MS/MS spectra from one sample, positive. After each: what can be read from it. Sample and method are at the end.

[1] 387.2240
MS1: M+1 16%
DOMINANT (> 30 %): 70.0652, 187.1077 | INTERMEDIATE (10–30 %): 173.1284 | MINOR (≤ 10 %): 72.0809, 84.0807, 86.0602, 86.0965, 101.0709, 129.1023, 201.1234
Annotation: Likely formula C17H30N4O6 ([M+H]+, ion C17H31N4O6+). Estimated probability 0.99. Elutes at 2.6 min. CE 30.
Ranked candidates for C17H30N4O6 [M+H]+: 0.21 CC(NC(=O)C1CCCN1C(=O)C(NC(=O)C(N)C(C)O)C(C)C)C(=O)O (in silico) | 0.79 something else
Peak assignments: 187.1077 C8H15N2O3+ | 173.1284 C8H17N2O2+ | 101.0709 C4H9N2O+ | 86.0965 C5H12N+ | 86.0602 C4H8NO+ | 70.0652 C4H8N+

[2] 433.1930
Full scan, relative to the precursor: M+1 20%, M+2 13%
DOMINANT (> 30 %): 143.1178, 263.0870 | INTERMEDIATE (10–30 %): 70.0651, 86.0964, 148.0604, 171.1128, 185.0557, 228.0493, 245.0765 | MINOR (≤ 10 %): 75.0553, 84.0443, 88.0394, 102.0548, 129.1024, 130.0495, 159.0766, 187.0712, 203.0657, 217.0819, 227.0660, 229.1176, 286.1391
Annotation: Likely formula C17H28N4O9 ([M+H]+, ion C17H29N4O9+). Estimated probability 1.00. Elutes at 2.7 min. CE 30.
Peak assignments: 286.1391 C12H20N3O5+ | 263.0870 C9H15N2O7+ | 245.0765 C9H13N2O6+ | 229.1176 C10H17N2O4+ | 228.0493 C9H10NO6+ | 227.0660 C9H11N2O5+ | 217.0819 C8H13N2O5+ | 203.0657 C7H11N2O5+ | 187.0712 C7H11N2O4+ | 185.0557 C7H9N2O4+ | 171.1128 C8H15N2O2+ | 148.0604 C5H10NO4+ | 143.1178 C7H15N2O+ | 130.0495 C5H8NO3+ | 129.1024 C6H13N2O+ | 102.0548 C4H8NO2+ | 88.0394 C3H6NO2+ | 86.0964 C5H12N+ | 75.0553 C2H7N2O+ | 70.0651 C4H8N+

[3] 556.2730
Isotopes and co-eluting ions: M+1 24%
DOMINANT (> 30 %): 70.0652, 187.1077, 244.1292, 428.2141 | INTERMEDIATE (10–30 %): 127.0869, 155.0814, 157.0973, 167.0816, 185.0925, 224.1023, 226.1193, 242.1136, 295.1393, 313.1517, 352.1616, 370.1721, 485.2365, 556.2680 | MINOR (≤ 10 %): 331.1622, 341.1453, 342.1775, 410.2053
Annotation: Likely formula C23H37N7O9 ([M+H]+, ion C23H38N7O9+). Estimated probability 0.95. Elutes at 2.7 min. CE 30.
Ranked candidates for C23H37N7O9 [M+H]+: 0.11 CC(N)C(=O)NCC(=O)N1CCCC1C(=O)NC(CO)C(=O)NCC(=O)N1CCCC1C(=O)NC(C)C(=O)O (in silico) | 0.89 something else
Peak assignments: 556.2680 C23H38N7O9+ (precursor) | 428.2141 C18H30N5O7+ | 370.1721 C15H24N5O6+ | 352.1616 C15H22N5O5+ | 342.1775 C14H24N5O5+ | 341.1453 C14H21N4O6+ | 313.1517 C15H23NO6+• | 244.1292 C10H18N3O4+ | 242.1136 C10H16N3O4+ | 226.1193 C10H16N3O3+ | 224.1023 C10H14N3O3+ | 187.1077 C8H15N2O3+ | 185.0925 C8H13N2O3+ | 167.0816 C8H11N2O2+ | 157.0973 C7H13N2O2+ | 155.0814 C7H11N2O2+ | 127.0869 C6H11N2O+ | 70.0652 C4H8N+

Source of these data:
Source: Lacticaseibacillus casei
MS platform: Thermo Orbitrap Exploris 120
Dose: 1.5 mM
Method: positive ion mode, reversed phase
Time: 2 hours
Material: bacterial cells
Genotype: wild type
Treatment: hydrogen peroxide oxidative stress
Medium: MRS
Project: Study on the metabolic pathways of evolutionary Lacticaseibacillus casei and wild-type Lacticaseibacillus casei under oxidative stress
